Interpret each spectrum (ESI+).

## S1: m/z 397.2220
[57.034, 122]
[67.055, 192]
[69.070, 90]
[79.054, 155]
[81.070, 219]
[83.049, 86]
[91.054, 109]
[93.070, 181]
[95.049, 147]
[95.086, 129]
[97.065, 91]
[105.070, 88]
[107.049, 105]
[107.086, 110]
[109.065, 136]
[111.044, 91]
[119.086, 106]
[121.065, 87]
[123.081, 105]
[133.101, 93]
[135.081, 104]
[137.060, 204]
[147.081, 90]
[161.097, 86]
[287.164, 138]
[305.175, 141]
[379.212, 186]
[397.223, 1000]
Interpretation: Ion C21H33O7+, likely [M+H]+ of C21H32O7; structure open. Estimated probability 0.83. tR 2.8 min.
Peaks: 57.034: C3H5O+ | 67.055: C5H7+ | 69.070: C5H9+ | 79.054: C6H7+ | 81.070: C6H9+ | 83.049: C5H7O+ | 91.054: C7H7+ | 93.070: C7H9+ | 95.049: C6H7O+ | 95.086: C7H11+ | 97.065: C6H9O+ | 105.070: C8H9+ | 107.049: C7H7O+ | 107.086: C8H11+ | 109.065: C7H9O+ | 111.044: C6H7O2+ | 119.086: C9H11+ | 121.065: C8H9O+ | 123.081: C8H11O+ | 133.101: C10H13+ | 135.081: C9H11O+ | 137.060: C8H9O2+ | 147.081: C10H11O+ | 161.097: C11H13O+ | 287.164: C18H23O3+ (C3H10O4 lost) | 305.175: C18H25O4+ (C3H8O3 lost) | 379.212: C21H31O6+ (H2O lost) | 397.223: C21H33O7+ precursor

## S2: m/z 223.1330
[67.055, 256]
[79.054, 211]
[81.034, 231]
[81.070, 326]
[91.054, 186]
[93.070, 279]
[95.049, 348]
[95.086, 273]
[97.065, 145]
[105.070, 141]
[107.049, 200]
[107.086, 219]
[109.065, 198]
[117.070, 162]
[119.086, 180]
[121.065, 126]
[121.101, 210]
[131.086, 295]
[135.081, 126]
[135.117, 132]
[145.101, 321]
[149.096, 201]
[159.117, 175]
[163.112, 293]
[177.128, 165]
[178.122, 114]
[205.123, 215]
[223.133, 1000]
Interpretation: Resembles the [M+H-H2O]+ spectrum of Dihydroartemisinin (CC1CCC2C(C)C(O)OC3OC4(C)CCC1C32OO4, m/z 267.1591); the precursor differs by -C2H4O. That gives C13H19O3+. Treat the relationship as a lead only. tR 2.8 min.
Peaks: 67.055: C5H7+ (C8H12O3 lost) | 79.054: C6H7+ (C7H12O3 lost) | 81.070: C6H9+ (C7H10O3 lost) | 91.054: C7H7+ (C6H12O3 lost) | 93.070: C7H9+ (C6H10O3 lost) | 95.049: C6H7O+ (C7H12O2 lost) | 95.086: C7H11+ (C6H8O3 lost) | 97.065: C6H9O+ (C7H10O2 lost) | 105.070: C8H9+ (C5H10O3 lost) | 107.049: C7H7O+ (C6H12O2 lost) | 107.086: C8H11+ (C5H8O3 lost) | 109.065: C7H9O+ (C6H10O2 lost) | 117.070: C9H9+ (C4H10O3 lost) | 119.086: C9H11+ (C4H8O3 lost) | 121.065: C8H9O+ (C5H10O2 lost) | 121.101: C9H13+ (C4H6O3 lost) | 131.086: C10H11+ (C3H8O3 lost) | 135.081: C9H11O+ (C4H8O2 lost) | 135.117: C10H15+ (C3H4O3 lost) | 145.101: C11H13+ (C2H6O3 lost) | 149.096: C10H13O+ (C3H6O2 lost) | 159.117: C12H15+ (CH2O2 + H2O lost) | 163.112: C11H15O+ (C2H4O2 lost) | 177.128: C12H17O+ (CH2O2 lost) | 205.123: C13H17O2+ (H2O lost) | 223.133: C13H19O3+ precursor

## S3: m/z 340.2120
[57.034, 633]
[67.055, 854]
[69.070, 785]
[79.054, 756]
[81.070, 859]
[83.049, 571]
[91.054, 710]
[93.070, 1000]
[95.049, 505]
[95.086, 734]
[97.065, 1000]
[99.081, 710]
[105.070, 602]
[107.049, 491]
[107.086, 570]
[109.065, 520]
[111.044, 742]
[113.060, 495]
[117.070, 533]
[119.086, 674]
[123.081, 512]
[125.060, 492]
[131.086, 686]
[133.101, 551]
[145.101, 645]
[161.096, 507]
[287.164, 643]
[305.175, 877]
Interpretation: Best ion formula, uncertain: C18H30NO5+. Estimated probability 0.69. tR 2.9 min.
Peaks: 57.034: C3H5O+ | 67.055: C5H7+ | 69.070: C5H9+ | 79.054: C6H7+ | 81.070: C6H9+ | 83.049: C5H7O+ | 91.054: C7H7+ | 93.070: C7H9+ | 95.049: C6H7O+ | 95.086: C7H11+ | 97.065: C6H9O+ | 99.081: C6H11O+ | 105.070: C8H9+ | 107.049: C7H7O+ | 107.086: C8H11+ | 109.065: C7H9O+ | 111.044: C6H7O2+ | 113.060: C6H9O2+ | 117.070: C9H9+ | 119.086: C9H11+ | 123.081: C8H11O+ | 125.060: C7H9O2+ | 131.086: C10H11+ | 133.101: C10H13+ | 145.101: C11H13+ (C7H17NO5 lost) | 161.096: C11H13O+ (C7H17NO4 lost) | 287.164: C18H23O3+ (2 H2O + NH3 lost) | 305.175: C18H25O4+ (H2O + NH3 lost)

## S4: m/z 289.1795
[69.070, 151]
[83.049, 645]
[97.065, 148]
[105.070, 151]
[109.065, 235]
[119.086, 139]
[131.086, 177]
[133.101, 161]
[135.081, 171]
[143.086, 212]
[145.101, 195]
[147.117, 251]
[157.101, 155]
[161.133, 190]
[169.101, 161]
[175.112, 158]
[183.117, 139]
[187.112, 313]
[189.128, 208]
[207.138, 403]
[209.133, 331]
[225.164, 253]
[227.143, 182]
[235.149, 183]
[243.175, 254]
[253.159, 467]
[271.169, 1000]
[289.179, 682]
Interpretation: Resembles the [M+H]+ spectrum of Testololactone (CC12CCC3C(CC=C4CC(=O)CCC43C)C1CCC(=O)O2, m/z 303.1955); the precursor differs by -CH2. So [M+H]+ of C18H24O3. The link is tentative. tR 2.9 min.
Peaks: 69.070: C5H9+ | 83.049: C5H7O+ | 97.065: C6H9O+ (C12H16O2 lost) | 105.070: C8H9+ (C10H16O3 lost) | 109.065: C7H9O+ (C11H16O2 lost) | 119.086: C9H11+ (C9H14O3 lost) | 131.086: C10H11+ (C8H14O3 lost) | 133.101: C10H13+ (C8H12O3 lost) | 135.081: C9H11O+ (C9H14O2 lost) | 143.086: C11H11+ (C7H14O3 lost) | 145.101: C11H13+ (C7H12O3 lost) | 147.117: C11H15+ (C7H10O3 lost) | 157.101: C12H13+ (C6H12O3 lost) | 169.101: C13H13+ (C5H12O3 lost) | 175.112: C12H15O+ (C6H10O2 lost) | 183.117: C14H15+ (C4H10O3 lost) | 189.128: C13H17O+ (C5H8O2 lost) | 207.138: C13H19O2+ (C5H6O lost) | 209.133: C16H17+ (C2H8O3 lost) | 225.164: C17H21+ (CH2O2 + H2O lost) | 227.143: C16H19O+ (C2H6O2 lost) | 235.149: C18H19+ (3 H2O lost) | 243.175: C17H23O+ (CH2O2 lost) | 253.159: C18H21O+ (2 H2O lost) | 271.169: C18H23O2+ (H2O lost) | 289.179: C18H25O3+ precursor

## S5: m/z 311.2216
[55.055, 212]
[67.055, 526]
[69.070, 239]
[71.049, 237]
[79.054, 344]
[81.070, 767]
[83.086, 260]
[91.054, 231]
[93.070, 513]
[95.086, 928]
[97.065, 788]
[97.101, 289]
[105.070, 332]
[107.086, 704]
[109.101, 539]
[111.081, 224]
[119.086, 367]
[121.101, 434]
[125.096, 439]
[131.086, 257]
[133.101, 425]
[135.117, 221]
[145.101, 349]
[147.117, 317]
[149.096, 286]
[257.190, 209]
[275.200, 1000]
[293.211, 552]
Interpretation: Ion formula C18H31O4+; adduct and structure open. Estimated probability 1.00. tR 2.9 min.
Peaks: 55.055: C4H7+ | 67.055: C5H7+ | 69.070: C5H9+ | 71.049: C4H7O+ | 79.054: C6H7+ | 81.070: C6H9+ | 83.086: C6H11+ | 91.054: C7H7+ | 93.070: C7H9+ | 95.086: C7H11+ | 97.065: C6H9O+ | 97.101: C7H13+ | 105.070: C8H9+ | 107.086: C8H11+ | 109.101: C8H13+ | 111.081: C7H11O+ | 119.086: C9H11+ (C9H20O4 lost) | 121.101: C9H13+ (C9H18O4 lost) | 125.096: C8H13O+ (C10H18O3 lost) | 131.086: C10H11+ (C8H20O4 lost) | 133.101: C10H13+ (C8H18O4 lost) | 135.117: C10H15+ (C8H16O4 lost) | 145.101: C11H13+ (C7H18O4 lost) | 147.117: C11H15+ (C7H16O4 lost) | 149.096: C10H13O+ (C8H18O3 lost) | 257.190: C18H25O+ (3 H2O lost) | 275.200: C18H27O2+ (2 H2O lost) | 293.211: C18H29O3+ (H2O lost)

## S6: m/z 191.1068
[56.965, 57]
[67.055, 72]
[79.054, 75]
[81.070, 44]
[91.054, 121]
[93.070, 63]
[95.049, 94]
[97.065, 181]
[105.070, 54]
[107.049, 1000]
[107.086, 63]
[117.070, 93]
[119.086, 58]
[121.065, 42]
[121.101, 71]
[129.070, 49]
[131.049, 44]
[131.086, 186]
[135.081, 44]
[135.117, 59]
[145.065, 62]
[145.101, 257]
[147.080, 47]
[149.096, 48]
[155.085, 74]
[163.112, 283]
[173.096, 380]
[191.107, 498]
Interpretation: Ion formula C12H15O2+; adduct and structure open. Estimated probability 1.00. tR 2.9 min.
Peaks: 67.055: C5H7+ (C7H8O2 lost) | 79.054: C6H7+ (C6H8O2 lost) | 81.070: C6H9+ (C6H6O2 lost) | 91.054: C7H7+ (C5H8O2 lost) | 93.070: C7H9+ (C5H6O2 lost) | 95.049: C6H7O+ (C6H8O lost) | 97.065: C6H9O+ (C6H6O lost) | 105.070: C8H9+ (C4H6O2 lost) | 107.049: C7H7O+ (C5H8O lost) | 107.086: C8H11+ (C4H4O2 lost) | 117.070: C9H9+ (C3H6O2 lost) | 119.086: C9H11+ (C3H4O2 lost) | 121.065: C8H9O+ (C4H6O lost) | 121.101: C9H13+ (C3H2O2 lost) | 129.070: C10H9+ (C2H6O2 lost) | 131.049: C9H7O+ (C3H8O lost) | 131.086: C10H11+ (C2H4O2 lost) | 135.081: C9H11O+ (C3H4O lost) | 135.117: C10H15+ (C2O2 lost) | 145.065: C10H9O+ (C2H6O lost) | 145.101: C11H13+ (CH2O2 lost) | 147.080: C10H11O+ (C2H4O lost) | 149.096: C10H13O+ (C2H2O lost) | 155.085: C12H11+ (2 H2O lost) | 163.112: C11H15O+ (CO lost) | 173.096: C12H13O+ (H2O lost) | 191.107: C12H15O2+ precursor

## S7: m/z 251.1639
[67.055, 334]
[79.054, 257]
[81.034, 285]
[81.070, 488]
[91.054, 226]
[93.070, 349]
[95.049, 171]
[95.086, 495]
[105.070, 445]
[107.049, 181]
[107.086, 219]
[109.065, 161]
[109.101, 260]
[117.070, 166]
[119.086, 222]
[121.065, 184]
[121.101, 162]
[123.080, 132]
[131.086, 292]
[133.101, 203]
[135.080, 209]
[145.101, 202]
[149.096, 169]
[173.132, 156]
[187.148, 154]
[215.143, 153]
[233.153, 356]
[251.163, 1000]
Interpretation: Ion formula C15H23O3+; adduct and structure open. Estimated probability 1.00. tR 2.9 min.
Peaks: 67.055: C5H7+ (C10H16O3 lost) | 79.054: C6H7+ (C9H16O3 lost) | 81.034: C5H5O+ (C10H18O2 lost) | 81.070: C6H9+ (C9H14O3 lost) | 91.054: C7H7+ (C8H16O3 lost) | 93.070: C7H9+ (C8H14O3 lost) | 95.049: C6H7O+ (C9H16O2 lost) | 95.086: C7H11+ (C8H12O3 lost) | 105.070: C8H9+ (C7H14O3 lost) | 107.049: C7H7O+ (C8H16O2 lost) | 107.086: C8H11+ (C7H12O3 lost) | 109.065: C7H9O+ (C8H14O2 lost) | 109.101: C8H13+ (C7H10O3 lost) | 117.070: C9H9+ (C6H14O3 lost) | 119.086: C9H11+ (C6H12O3 lost) | 121.065: C8H9O+ (C7H14O2 lost) | 121.101: C9H13+ (C6H10O3 lost) | 123.080: C8H11O+ (C7H12O2 lost) | 131.086: C10H11+ (C5H12O3 lost) | 133.101: C10H13+ (C5H10O3 lost) | 135.080: C9H11O+ (C6H12O2 lost) | 145.101: C11H13+ (C4H10O3 lost) | 149.096: C10H13O+ (C5H10O2 lost) | 173.132: C13H17+ (C2H6O3 lost) | 187.148: C14H19+ (CH2O2 + H2O lost) | 215.143: C15H19O+ (2 H2O lost) | 233.153: C15H21O2+ (H2O lost) | 251.163: C15H23O3+ precursor

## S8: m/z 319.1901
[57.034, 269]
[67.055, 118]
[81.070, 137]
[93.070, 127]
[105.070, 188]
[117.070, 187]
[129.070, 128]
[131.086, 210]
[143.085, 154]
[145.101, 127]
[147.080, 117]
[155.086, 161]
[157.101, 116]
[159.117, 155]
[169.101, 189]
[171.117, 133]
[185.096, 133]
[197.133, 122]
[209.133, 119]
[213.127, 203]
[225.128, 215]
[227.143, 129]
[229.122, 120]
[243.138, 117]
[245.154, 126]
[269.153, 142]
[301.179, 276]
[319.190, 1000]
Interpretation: Ion formula C19H27O4+; adduct and structure open. Estimated probability 1.00. tR 2.9 min.
Peaks: 57.034: C3H5O+ | 67.055: C5H7+ | 81.070: C6H9+ | 93.070: C7H9+ | 105.070: C8H9+ | 117.070: C9H9+ | 129.070: C10H9+ (C9H18O4 lost) | 131.086: C10H11+ (C9H16O4 lost) | 143.085: C11H11+ (C8H16O4 lost) | 145.101: C11H13+ (C8H14O4 lost) | 147.080: C10H11O+ (C9H16O3 lost) | 155.086: C12H11+ (C7H16O4 lost) | 157.101: C12H13+ (C7H14O4 lost) | 159.117: C12H15+ (C7H12O4 lost) | 169.101: C13H13+ (C6H14O4 lost) | 171.117: C13H15+ (C6H12O4 lost) | 185.096: C13H13O+ (C6H14O3 lost) | 197.133: C15H17+ (C4H10O4 lost) | 209.133: C16H17+ (C3H10O4 lost) | 213.127: C15H17O+ (C4H10O3 lost) | 225.128: C16H17O+ (C3H10O3 lost) | 227.143: C16H19O+ (C3H8O3 lost) | 229.122: C15H17O2+ (C4H10O2 lost) | 243.138: C16H19O2+ (C3H8O2 lost) | 245.154: C16H21O2+ (C3H6O2 lost) | 269.153: C18H21O2+ (CH6O2 lost) | 301.179: C19H25O3+ (H2O lost) | 319.190: C19H27O4+ precursor

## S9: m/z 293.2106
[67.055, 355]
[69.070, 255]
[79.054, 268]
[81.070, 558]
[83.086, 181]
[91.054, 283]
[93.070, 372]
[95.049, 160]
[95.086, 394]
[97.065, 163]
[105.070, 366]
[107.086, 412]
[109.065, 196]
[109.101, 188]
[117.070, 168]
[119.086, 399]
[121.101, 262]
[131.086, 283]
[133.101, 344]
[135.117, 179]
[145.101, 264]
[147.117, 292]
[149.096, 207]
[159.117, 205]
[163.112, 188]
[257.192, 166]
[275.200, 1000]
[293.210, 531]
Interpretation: Ion formula C18H29O3+; adduct and structure open. Estimated probability 1.00. tR 3.0 min.
Peaks: 67.055: C5H7+ | 69.070: C5H9+ | 79.054: C6H7+ | 81.070: C6H9+ | 83.086: C6H11+ | 91.054: C7H7+ | 93.070: C7H9+ | 95.049: C6H7O+ (C12H22O2 lost) | 95.086: C7H11+ (C11H18O3 lost) | 97.065: C6H9O+ (C12H20O2 lost) | 105.070: C8H9+ (C10H20O3 lost) | 107.086: C8H11+ (C10H18O3 lost) | 109.065: C7H9O+ (C11H20O2 lost) | 109.101: C8H13+ (C10H16O3 lost) | 117.070: C9H9+ (C9H20O3 lost) | 119.086: C9H11+ (C9H18O3 lost) | 121.101: C9H13+ (C9H16O3 lost) | 131.086: C10H11+ (C8H18O3 lost) | 133.101: C10H13+ (C8H16O3 lost) | 135.117: C10H15+ (C8H14O3 lost) | 145.101: C11H13+ (C7H16O3 lost) | 147.117: C11H15+ (C7H14O3 lost) | 149.096: C10H13O+ (C8H16O2 lost) | 159.117: C12H15+ (C6H14O3 lost) | 163.112: C11H15O+ (C7H14O2 lost) | 257.192: C18H25O+ (2 H2O lost) | 275.200: C18H27O2+ (H2O lost) | 293.210: C18H29O3+ precursor

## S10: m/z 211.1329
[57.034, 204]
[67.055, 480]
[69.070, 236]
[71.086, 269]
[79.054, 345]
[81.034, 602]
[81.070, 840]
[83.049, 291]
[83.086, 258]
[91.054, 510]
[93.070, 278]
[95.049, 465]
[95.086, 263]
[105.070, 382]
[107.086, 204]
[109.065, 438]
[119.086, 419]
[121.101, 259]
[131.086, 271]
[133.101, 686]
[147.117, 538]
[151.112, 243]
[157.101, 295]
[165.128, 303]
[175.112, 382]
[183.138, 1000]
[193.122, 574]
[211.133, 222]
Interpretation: Ion formula C12H19O3+; adduct and structure open. Estimated probability 1.00. tR 3.0 min.
Peaks: 57.034: C3H5O+ (C9H14O2 lost) | 67.055: C5H7+ (C7H12O3 lost) | 69.070: C5H9+ (C7H10O3 lost) | 71.086: C5H11+ (C7H8O3 lost) | 79.054: C6H7+ (C6H12O3 lost) | 81.034: C5H5O+ (C7H14O2 lost) | 81.070: C6H9+ (C6H10O3 lost) | 83.049: C5H7O+ (C7H12O2 lost) | 83.086: C6H11+ (C6H8O3 lost) | 91.054: C7H7+ (C5H12O3 lost) | 93.070: C7H9+ (C5H10O3 lost) | 95.049: C6H7O+ (C6H12O2 lost) | 95.086: C7H11+ (C5H8O3 lost) | 105.070: C8H9+ (C4H10O3 lost) | 107.086: C8H11+ (C4H8O3 lost) | 109.065: C7H9O+ (C5H10O2 lost) | 119.086: C9H11+ (C3H8O3 lost) | 121.101: C9H13+ (C3H6O3 lost) | 131.086: C10H11+ (C2H8O3 lost) | 133.101: C10H13+ (C2H6O3 lost) | 147.117: C11H15+ (CH2O2 + H2O lost) | 151.112: C10H15O+ (C2H4O2 lost) | 157.101: C12H13+ (3 H2O lost) | 165.128: C11H17O+ (CH2O2 lost) | 175.112: C12H15O+ (2 H2O lost) | 183.138: C11H19O2+ (CO lost) | 193.122: C12H17O2+ (H2O lost) | 211.133: C12H19O3+ precursor

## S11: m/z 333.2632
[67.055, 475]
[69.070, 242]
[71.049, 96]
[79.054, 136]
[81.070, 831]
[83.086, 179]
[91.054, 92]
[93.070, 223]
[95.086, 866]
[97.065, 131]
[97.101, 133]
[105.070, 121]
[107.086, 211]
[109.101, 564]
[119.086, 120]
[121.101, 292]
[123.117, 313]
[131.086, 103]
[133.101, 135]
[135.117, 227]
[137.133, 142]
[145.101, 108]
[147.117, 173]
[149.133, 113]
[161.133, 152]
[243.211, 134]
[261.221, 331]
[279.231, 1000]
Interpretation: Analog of 13,14-dihydro Prostaglandin F1-alpha (CCCCCC(O)CCC1C(O)CC(O)C1CCCCCCC(=O)O); mass difference -26.0157, -C2H2. So [M+H]+ of C18H36O5. Reads as C2H2 fewer. The formula is firmer than the structure. tR 3.0 min.
Peaks: 67.055: C5H7+ | 69.070: C5H9+ | 79.054: C6H7+ | 81.070: C6H9+ | 83.086: C6H11+ | 91.054: C7H7+ | 93.070: C7H9+ | 95.086: C7H11+ | 97.101: C7H13+ | 105.070: C8H9+ | 107.086: C8H11+ | 109.101: C8H13+ | 119.086: C9H11+ | 121.101: C9H13+ | 123.117: C9H15+ | 131.086: C10H11+ | 133.101: C10H13+ | 135.117: C10H15+ (C8H22O5 lost) | 137.133: C10H17+ (C8H20O5 lost) | 145.101: C11H13+ (C7H24O5 lost) | 147.117: C11H15+ (C7H22O5 lost) | 149.133: C11H17+ (C7H20O5 lost) | 161.133: C12H17+ (C6H20O5 lost) | 243.211: C18H27+ (H10O5 lost) | 261.221: C18H29O+ (H8O4 lost) | 279.231: C18H31O2+ (3 H2O lost)

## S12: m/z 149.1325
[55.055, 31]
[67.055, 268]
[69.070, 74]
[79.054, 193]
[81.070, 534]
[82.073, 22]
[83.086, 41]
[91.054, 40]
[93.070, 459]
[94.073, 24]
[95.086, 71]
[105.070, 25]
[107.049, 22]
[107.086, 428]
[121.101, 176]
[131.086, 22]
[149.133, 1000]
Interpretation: Ion formula C11H17+; adduct and structure open. Estimated probability 1.00. tR 3.1 min.
Peaks: 55.055: C4H7+ (C7H10 lost) | 67.055: C5H7+ (C6H10 lost) | 69.070: C5H9+ (C6H8 lost) | 79.054: C6H7+ (C5H10 lost) | 81.070: C6H9+ (C5H8 lost) | 83.086: C6H11+ (C5H6 lost) | 91.054: C7H7+ (C4H10 lost) | 93.070: C7H9+ (C4H8 lost) | 95.086: C7H11+ (C4H6 lost) | 105.070: C8H9+ (C3H8 lost) | 107.086: C8H11+ (C3H6 lost) | 121.101: C9H13+ (C2H4 lost) | 149.133: C11H17+ precursor

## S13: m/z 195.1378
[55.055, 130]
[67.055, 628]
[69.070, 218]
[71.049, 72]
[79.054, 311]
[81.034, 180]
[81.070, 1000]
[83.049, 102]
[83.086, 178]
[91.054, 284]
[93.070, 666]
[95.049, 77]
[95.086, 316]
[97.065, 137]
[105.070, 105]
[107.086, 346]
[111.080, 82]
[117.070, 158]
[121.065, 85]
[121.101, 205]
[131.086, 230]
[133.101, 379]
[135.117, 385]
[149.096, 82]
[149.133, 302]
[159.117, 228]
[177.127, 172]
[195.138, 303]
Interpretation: Ion formula C12H19O2+; adduct and structure open. Estimated probability 1.00. tR 3.1 min.
Peaks: 55.055: C4H7+ (C8H12O2 lost) | 67.055: C5H7+ (C7H12O2 lost) | 69.070: C5H9+ (C7H10O2 lost) | 71.049: C4H7O+ (C8H12O lost) | 79.054: C6H7+ (C6H12O2 lost) | 81.034: C5H5O+ (C7H14O lost) | 81.070: C6H9+ (C6H10O2 lost) | 83.049: C5H7O+ (C7H12O lost) | 83.086: C6H11+ (C6H8O2 lost) | 91.054: C7H7+ (C5H12O2 lost) | 93.070: C7H9+ (C5H10O2 lost) | 95.049: C6H7O+ (C6H12O lost) | 95.086: C7H11+ (C5H8O2 lost) | 97.065: C6H9O+ (C6H10O lost) | 105.070: C8H9+ (C4H10O2 lost) | 107.086: C8H11+ (C4H8O2 lost) | 111.080: C7H11O+ (C5H8O lost) | 117.070: C9H9+ (C3H10O2 lost) | 121.065: C8H9O+ (C4H10O lost) | 121.101: C9H13+ (C3H6O2 lost) | 131.086: C10H11+ (C2H8O2 lost) | 133.101: C10H13+ (C2H6O2 lost) | 135.117: C10H15+ (C2H4O2 lost) | 149.096: C10H13O+ (C2H6O lost) | 149.133: C11H17+ (CH2O2 lost) | 159.117: C12H15+ (2 H2O lost) | 177.127: C12H17O+ (H2O lost) | 195.138: C12H19O2+ precursor

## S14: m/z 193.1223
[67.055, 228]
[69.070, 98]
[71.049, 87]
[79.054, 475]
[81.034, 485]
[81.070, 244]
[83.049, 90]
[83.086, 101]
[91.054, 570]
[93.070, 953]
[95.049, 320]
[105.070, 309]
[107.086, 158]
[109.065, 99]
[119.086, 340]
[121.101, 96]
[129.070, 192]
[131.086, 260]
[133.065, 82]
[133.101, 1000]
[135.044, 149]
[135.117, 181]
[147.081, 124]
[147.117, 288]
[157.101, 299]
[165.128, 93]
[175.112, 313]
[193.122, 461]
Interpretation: Ion formula C12H17O2+; adduct and structure open. Estimated probability 1.00. tR 3.1 min.
Peaks: 67.055: C5H7+ (C7H10O2 lost) | 69.070: C5H9+ (C7H8O2 lost) | 71.049: C4H7O+ (C8H10O lost) | 79.054: C6H7+ (C6H10O2 lost) | 81.034: C5H5O+ (C7H12O lost) | 81.070: C6H9+ (C6H8O2 lost) | 83.049: C5H7O+ (C7H10O lost) | 83.086: C6H11+ (C6H6O2 lost) | 91.054: C7H7+ (C5H10O2 lost) | 93.070: C7H9+ (C5H8O2 lost) | 95.049: C6H7O+ (C6H10O lost) | 105.070: C8H9+ (C4H8O2 lost) | 107.086: C8H11+ (C4H6O2 lost) | 109.065: C7H9O+ (C5H8O lost) | 119.086: C9H11+ (C3H6O2 lost) | 121.101: C9H13+ (C3H4O2 lost) | 129.070: C10H9+ (C2H8O2 lost) | 131.086: C10H11+ (C2H6O2 lost) | 133.065: C9H9O+ (C3H8O lost) | 133.101: C10H13+ (C2H4O2 lost) | 135.044: C8H7O2+ (C4H10 lost) | 135.117: C10H15+ (C2H2O2 lost) | 147.081: C10H11O+ (C2H6O lost) | 147.117: C11H15+ (CH2O2 lost) | 157.101: C12H13+ (2 H2O lost) | 165.128: C11H17O+ (CO lost) | 175.112: C12H15O+ (H2O lost) | 193.122: C12H17O2+ precursor

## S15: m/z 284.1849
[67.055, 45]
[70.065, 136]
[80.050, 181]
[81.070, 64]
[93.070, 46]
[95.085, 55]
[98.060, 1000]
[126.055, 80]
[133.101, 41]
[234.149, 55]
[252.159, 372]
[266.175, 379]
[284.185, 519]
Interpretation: Ion formula C15H26NO4+; adduct and structure open. Estimated probability 0.99. tR 3.2 min.
Peaks: 67.055: C5H7+ | 70.065: C4H8N+ | 80.050: C5H6N+ | 81.070: C6H9+ | 93.070: C7H9+ (C8H17NO4 lost) | 95.085: C7H11+ (C8H15NO4 lost) | 98.060: C5H8NO+ (C10H18O3 lost) | 126.055: C6H8NO2+ (C9H18O2 lost) | 133.101: C10H13+ (C5H13NO4 lost) | 234.149: C14H20NO2+ (CH6O2 lost) | 252.159: C14H22NO3+ (CH4O lost) | 266.175: C15H24NO3+ (H2O lost) | 284.185: C15H26NO4+ precursor

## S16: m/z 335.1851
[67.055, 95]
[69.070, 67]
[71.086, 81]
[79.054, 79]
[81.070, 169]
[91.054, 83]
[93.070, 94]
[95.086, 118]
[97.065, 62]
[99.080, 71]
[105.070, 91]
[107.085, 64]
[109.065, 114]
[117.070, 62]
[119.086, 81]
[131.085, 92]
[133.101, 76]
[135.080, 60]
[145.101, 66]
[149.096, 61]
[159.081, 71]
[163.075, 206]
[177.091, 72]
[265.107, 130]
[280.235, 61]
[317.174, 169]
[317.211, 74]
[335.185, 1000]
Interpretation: Ion formula C19H27O5+; adduct and structure open. Estimated probability 0.93. tR 3.2 min.
Peaks: 67.055: C5H7+ | 69.070: C5H9+ | 71.086: C5H11+ | 79.054: C6H7+ | 81.070: C6H9+ | 91.054: C7H7+ | 93.070: C7H9+ | 95.086: C7H11+ | 97.065: C6H9O+ | 99.080: C6H11O+ | 105.070: C8H9+ | 107.085: C8H11+ | 109.065: C7H9O+ | 117.070: C9H9+ | 119.086: C9H11+ | 131.085: C10H11+ | 133.101: C10H13+ | 135.080: C9H11O+ | 145.101: C11H13+ (C8H14O5 lost) | 149.096: C10H13O+ (C9H14O4 lost) | 159.081: C11H11O+ (C8H16O4 lost) | 163.075: C10H11O2+ (C9H16O3 lost) | 177.091: C11H13O2+ (C8H14O3 lost) | 265.107: C14H17O5+ (C5H10 lost) | 317.174: C19H25O4+ (H2O lost) | 335.185: C19H27O5+ precursor

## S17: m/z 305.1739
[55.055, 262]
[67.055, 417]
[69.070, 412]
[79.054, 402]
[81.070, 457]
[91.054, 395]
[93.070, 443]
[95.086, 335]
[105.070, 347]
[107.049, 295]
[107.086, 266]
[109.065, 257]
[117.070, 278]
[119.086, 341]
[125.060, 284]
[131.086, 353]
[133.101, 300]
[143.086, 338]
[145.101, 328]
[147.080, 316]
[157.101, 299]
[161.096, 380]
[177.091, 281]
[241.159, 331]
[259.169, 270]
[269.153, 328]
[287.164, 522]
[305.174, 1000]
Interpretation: Ion formula C18H25O4+; adduct and structure open. Estimated probability 1.00. tR 3.2 min.
Peaks: 55.055: C4H7+ | 67.055: C5H7+ | 69.070: C5H9+ | 79.054: C6H7+ | 81.070: C6H9+ | 91.054: C7H7+ | 93.070: C7H9+ | 95.086: C7H11+ | 105.070: C8H9+ | 107.049: C7H7O+ (C11H18O3 lost) | 107.086: C8H11+ (C10H14O4 lost) | 109.065: C7H9O+ (C11H16O3 lost) | 117.070: C9H9+ (C9H16O4 lost) | 119.086: C9H11+ (C9H14O4 lost) | 125.060: C7H9O2+ (C11H16O2 lost) | 131.086: C10H11+ (C8H14O4 lost) | 133.101: C10H13+ (C8H12O4 lost) | 143.086: C11H11+ (C7H14O4 lost) | 145.101: C11H13+ (C7H12O4 lost) | 147.080: C10H11O+ (C8H14O3 lost) | 157.101: C12H13+ (C6H12O4 lost) | 161.096: C11H13O+ (C7H12O3 lost) | 177.091: C11H13O2+ (C7H12O2 lost) | 241.159: C17H21O+ (CH2O2 + H2O lost) | 259.169: C17H23O2+ (CH2O2 lost) | 269.153: C18H21O2+ (2 H2O lost) | 287.164: C18H23O3+ (H2O lost) | 305.174: C18H25O4+ precursor

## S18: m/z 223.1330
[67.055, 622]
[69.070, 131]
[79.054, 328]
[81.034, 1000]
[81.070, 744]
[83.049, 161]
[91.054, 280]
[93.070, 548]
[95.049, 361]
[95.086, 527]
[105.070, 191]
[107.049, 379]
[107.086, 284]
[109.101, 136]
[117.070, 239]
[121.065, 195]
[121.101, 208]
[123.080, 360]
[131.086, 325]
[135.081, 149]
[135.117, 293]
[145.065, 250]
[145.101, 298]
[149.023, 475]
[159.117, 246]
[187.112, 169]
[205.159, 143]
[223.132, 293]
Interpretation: Ion formula C13H19O3+; adduct and structure open. Estimated probability 1.00. tR 3.2 min.
Peaks: 67.055: C5H7+ (C8H12O3 lost) | 69.070: C5H9+ (C8H10O3 lost) | 79.054: C6H7+ (C7H12O3 lost) | 81.034: C5H5O+ (C8H14O2 lost) | 81.070: C6H9+ (C7H10O3 lost) | 83.049: C5H7O+ (C8H12O2 lost) | 91.054: C7H7+ (C6H12O3 lost) | 93.070: C7H9+ (C6H10O3 lost) | 95.049: C6H7O+ (C7H12O2 lost) | 95.086: C7H11+ (C6H8O3 lost) | 105.070: C8H9+ (C5H10O3 lost) | 107.049: C7H7O+ (C6H12O2 lost) | 107.086: C8H11+ (C5H8O3 lost) | 109.101: C8H13+ (C5H6O3 lost) | 117.070: C9H9+ (C4H10O3 lost) | 121.065: C8H9O+ (C5H10O2 lost) | 121.101: C9H13+ (C4H6O3 lost) | 123.080: C8H11O+ (C5H8O2 lost) | 131.086: C10H11+ (C3H8O3 lost) | 135.081: C9H11O+ (C4H8O2 lost) | 135.117: C10H15+ (C3H4O3 lost) | 145.065: C10H9O+ (C3H10O2 lost) | 145.101: C11H13+ (C2H6O3 lost) | 159.117: C12H15+ (CH2O2 + H2O lost) | 187.112: C13H15O+ (2 H2O lost) | 223.132: C13H19O3+ precursor

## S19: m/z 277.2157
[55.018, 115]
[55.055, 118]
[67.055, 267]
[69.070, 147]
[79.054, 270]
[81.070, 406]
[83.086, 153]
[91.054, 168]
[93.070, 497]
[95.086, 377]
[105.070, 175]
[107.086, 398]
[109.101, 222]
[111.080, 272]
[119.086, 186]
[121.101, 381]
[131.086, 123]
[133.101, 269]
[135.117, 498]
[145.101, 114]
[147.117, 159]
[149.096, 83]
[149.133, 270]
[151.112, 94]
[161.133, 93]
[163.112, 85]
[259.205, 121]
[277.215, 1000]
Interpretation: Ion formula C18H29O2+; adduct and structure open. Estimated probability 1.00. tR 3.2 min.
Peaks: 55.018: C3H3O+ | 55.055: C4H7+ | 67.055: C5H7+ | 69.070: C5H9+ | 79.054: C6H7+ (C12H22O2 lost) | 81.070: C6H9+ (C12H20O2 lost) | 83.086: C6H11+ (C12H18O2 lost) | 91.054: C7H7+ (C11H22O2 lost) | 93.070: C7H9+ (C11H20O2 lost) | 95.086: C7H11+ (C11H18O2 lost) | 105.070: C8H9+ (C10H20O2 lost) | 107.086: C8H11+ (C10H18O2 lost) | 109.101: C8H13+ (C10H16O2 lost) | 111.080: C7H11O+ (C11H18O lost) | 119.086: C9H11+ (C9H18O2 lost) | 121.101: C9H13+ (C9H16O2 lost) | 131.086: C10H11+ (C8H18O2 lost) | 133.101: C10H13+ (C8H16O2 lost) | 135.117: C10H15+ (C8H14O2 lost) | 145.101: C11H13+ (C7H16O2 lost) | 147.117: C11H15+ (C7H14O2 lost) | 149.096: C10H13O+ (C8H16O lost) | 149.133: C11H17+ (C7H12O2 lost) | 151.112: C10H15O+ (C8H14O lost) | 161.133: C12H17+ (C6H12O2 lost) | 163.112: C11H15O+ (C7H14O lost) | 259.205: C18H27O+ (H2O lost) | 277.215: C18H29O2+ precursor

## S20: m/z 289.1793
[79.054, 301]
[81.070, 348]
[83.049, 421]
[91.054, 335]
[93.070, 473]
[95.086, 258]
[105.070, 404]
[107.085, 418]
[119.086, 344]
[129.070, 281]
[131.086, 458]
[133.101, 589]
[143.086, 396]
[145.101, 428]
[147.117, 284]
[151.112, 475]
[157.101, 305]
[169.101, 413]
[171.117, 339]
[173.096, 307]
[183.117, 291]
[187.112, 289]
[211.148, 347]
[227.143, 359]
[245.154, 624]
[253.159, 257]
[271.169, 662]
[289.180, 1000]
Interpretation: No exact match. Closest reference: adrenosterone, CC12CC(=O)C3C(CCC4=CC(=O)CCC43C)C1CCC2=O ([M+H]+ 301.1798), shifted by -12.0000 (-C). Likely C18H24O3, observed as [M+H]+. Treat the relationship as a lead only. tR 3.2 min.
Peaks: 79.054: C6H7+ | 81.070: C6H9+ | 83.049: C5H7O+ | 91.054: C7H7+ (C11H18O3 lost) | 93.070: C7H9+ (C11H16O3 lost) | 95.086: C7H11+ (C11H14O3 lost) | 105.070: C8H9+ (C10H16O3 lost) | 107.085: C8H11+ (C10H14O3 lost) | 119.086: C9H11+ (C9H14O3 lost) | 131.086: C10H11+ (C8H14O3 lost) | 133.101: C10H13+ (C8H12O3 lost) | 143.086: C11H11+ (C7H14O3 lost) | 145.101: C11H13+ (C7H12O3 lost) | 147.117: C11H15+ (C7H10O3 lost) | 151.112: C10H15O+ (C8H10O2 lost) | 157.101: C12H13+ (C6H12O3 lost) | 169.101: C13H13+ (C5H12O3 lost) | 171.117: C13H15+ (C5H10O3 lost) | 173.096: C12H13O+ (C6H12O2 lost) | 183.117: C14H15+ (C4H10O3 lost) | 187.112: C13H15O+ (C5H10O2 lost) | 227.143: C16H19O+ (C2H6O2 lost) | 245.154: C16H21O2+ (C2H4O lost) | 253.159: C18H21O+ (2 H2O lost) | 271.169: C18H23O2+ (H2O lost) | 289.180: C18H25O3+ precursor

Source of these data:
Source given for the study: environmental samples
MS platform: Q Exactive
Preparation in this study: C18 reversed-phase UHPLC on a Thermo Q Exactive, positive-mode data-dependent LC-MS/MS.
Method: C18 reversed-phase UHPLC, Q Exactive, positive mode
Dataset: EMP 500 Metabolomics
